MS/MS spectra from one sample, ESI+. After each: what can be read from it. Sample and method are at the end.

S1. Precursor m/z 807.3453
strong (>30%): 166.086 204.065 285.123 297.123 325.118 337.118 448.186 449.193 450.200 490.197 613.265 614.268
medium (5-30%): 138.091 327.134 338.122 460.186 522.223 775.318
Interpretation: Ion C41H51N4O13+, likely [M+H]+ of C41H50N4O13; structure open. (p = 0.94). It comes off at 3.4 min.
Ranked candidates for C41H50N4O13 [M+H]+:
  C=CC1=C(C)C(Cc2[nH]c(C3c4[nH]c(Cc5[nH]c(C=O)c(C)c5CCOC5OC(CO)C(O)C(O)C5O)c(C)c4C(=O)C3C(=O)OC)c(CCC(=O)O)c2C)NC1=O 0.47
  not listed 0.53
Peaks:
  138.091 C8H12NO+
  166.086 C9H12NO2+
  204.065 C11H10NO3+
  285.123 C16H17N2O3+
  297.123 C17H17N2O3+
  325.118 C18H17N2O4+
  327.134 C18H19N2O4+
  337.118 C19H17N2O4+
  448.186 C25H26N3O5+
  449.193 C22H29N2O8+
  450.200 C22H30N2O8+•
  460.186 C26H26N3O5+
  490.197 C27H28N3O6+
  522.223 C28H32N3O7+
  775.318 C40H47N4O12+ (CH4O lost)

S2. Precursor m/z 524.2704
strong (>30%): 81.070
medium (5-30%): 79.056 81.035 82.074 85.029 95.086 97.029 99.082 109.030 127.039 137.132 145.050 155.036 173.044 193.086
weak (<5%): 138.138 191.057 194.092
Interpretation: Ion C23H42NO12+, likely [M+NH4]+ of C23H38O12; structure open. (p = 0.96). It comes off at 3.4 min.
Peaks:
  81.070 C6H9+
  85.029 C4H5O2+
  95.086 C7H11+
  97.029 C5H5O2+
  127.039 C6H7O3+
  137.132 C10H17+
  145.050 C6H9O4+
  173.044 C7H9O5+
  193.086 C11H13O3+

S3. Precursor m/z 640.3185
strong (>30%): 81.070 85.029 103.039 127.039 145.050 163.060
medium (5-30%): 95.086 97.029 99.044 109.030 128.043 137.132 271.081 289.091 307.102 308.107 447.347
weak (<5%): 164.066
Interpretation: Ion C28H50NO15+, likely [M+NH4]+ of C28H46O15; structure open. (p = 0.96). It comes off at 3.5 min.
Peaks:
  81.070 C6H9+
  85.029 C4H5O2+
  95.086 C7H11+
  97.029 C5H5O2+
  99.044 C5H7O2+
  103.039 C4H7O3+
  127.039 C6H7O3+
  137.132 C10H17+
  145.050 C6H9O4+
  163.060 C6H11O5+
  271.081 C12H15O7+
  289.091 C12H17O8+
  307.102 C12H19O9+

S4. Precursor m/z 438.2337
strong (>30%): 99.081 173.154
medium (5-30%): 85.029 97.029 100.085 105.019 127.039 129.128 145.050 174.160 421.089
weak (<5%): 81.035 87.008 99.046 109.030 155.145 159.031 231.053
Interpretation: Ion C19H36NO10+, likely [M+NH4]+ of C19H32O10; structure open. (p = 0.97). It comes off at 3.4 min.
Peaks:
  85.029 C4H5O2+
  87.008 C3H3O3+
  97.029 C5H5O2+
  99.081 C6H11O+
  105.019 C3H5O4+
  127.039 C6H7O3+
  129.128 C8H17O+
  145.050 C6H9O4+
  173.154 C10H21O2+

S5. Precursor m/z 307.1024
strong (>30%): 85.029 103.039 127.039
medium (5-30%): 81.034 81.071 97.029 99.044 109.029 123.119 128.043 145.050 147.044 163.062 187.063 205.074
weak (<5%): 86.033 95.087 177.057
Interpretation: Composition C12H19O9+; not identified further. (p = 1.00). It comes off at 3.5 min.
Ranked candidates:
  CC(O)(CC(=O)O)CC(=O)OCC1OC(O)C(O)C(O)C1O as [M+H-H2O]+ 0.30
  OCC1=CC(O)C(O)C(OC2C(CO)OC(O)C(O)C2O)O1 as [M+H-H2O]+ 0.04
  CC(=O)OCC1OC(OC2COC(=O)C2)C(O)C(O)C1O as [M+H]+ (in silico) 0.04
  not listed 0.62
Peaks:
  81.034 C5H5O+
  85.029 C4H5O2+
  97.029 C5H5O2+
  99.044 C5H7O2+
  103.039 C4H7O3+
  109.029 C6H5O2+
  127.039 C6H7O3+
  145.050 C6H9O4+
  147.044 C9H7O2+

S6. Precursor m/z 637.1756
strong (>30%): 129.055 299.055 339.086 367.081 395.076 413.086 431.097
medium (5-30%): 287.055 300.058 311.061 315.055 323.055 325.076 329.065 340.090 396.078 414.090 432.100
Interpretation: Ion C29H33O16+, likely [M+H]+ of C29H32O16; structure open. (p = 0.99). It comes off at 3.5 min.
Peaks:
  129.055 C6H9O3+
  287.055 C15H11O6+
  299.055 C16H11O6+
  311.061 C10H15O11+
  315.055 C9H15O12+
  323.055 C18H11O6+
  325.076 C11H17O11+
  329.065 C17H13O7+
  339.086 C19H15O6+
  367.081 C20H15O7+
  395.076 C21H15O8+
  413.086 C21H17O9+
  431.097 C21H19O10+

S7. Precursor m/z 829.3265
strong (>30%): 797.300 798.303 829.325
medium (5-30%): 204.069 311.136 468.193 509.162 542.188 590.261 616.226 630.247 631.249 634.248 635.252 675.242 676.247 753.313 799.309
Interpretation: Ion C41H50N4NaO13+, likely [M+Na]+ of C41H50N4O13; structure open. This ion alone may not settle the call. (p = 0.91). It comes off at 3.4 min.
Peaks:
  616.226 C31H35N3NaO9+
  676.247 C33H39N3NaO11+
  797.300 C40H46N4NaO12+ (CH4O lost)
  829.325 C41H50N4NaO13+ (precursor)

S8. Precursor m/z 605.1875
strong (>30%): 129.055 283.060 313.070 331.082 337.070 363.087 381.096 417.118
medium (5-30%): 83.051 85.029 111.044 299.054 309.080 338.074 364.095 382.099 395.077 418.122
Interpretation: Ion C29H33O14+, likely [M+H]+ of C29H32O14; structure open. (p = 0.95). It comes off at 3.5 min.
Peaks:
  85.029 C4H5O2+
  111.044 C6H7O2+
  129.055 C6H9O3+
  283.060 C16H11O5+
  299.054 C16H11O6+
  313.070 C17H13O6+
  331.082 C17H15O7+
  337.070 C19H13O6+
  363.087 C21H15O6+
  364.095 C21H16O6+•
  381.096 C21H17O7+
  395.077 C21H15O8+
  417.118 C21H21O9+

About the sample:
Sample origin: Zea mays
Acquired on: Q-Exactive
Health: healthy
Method: Q-Exactive LC-MS/MS
Dataset: 3D-Maize I
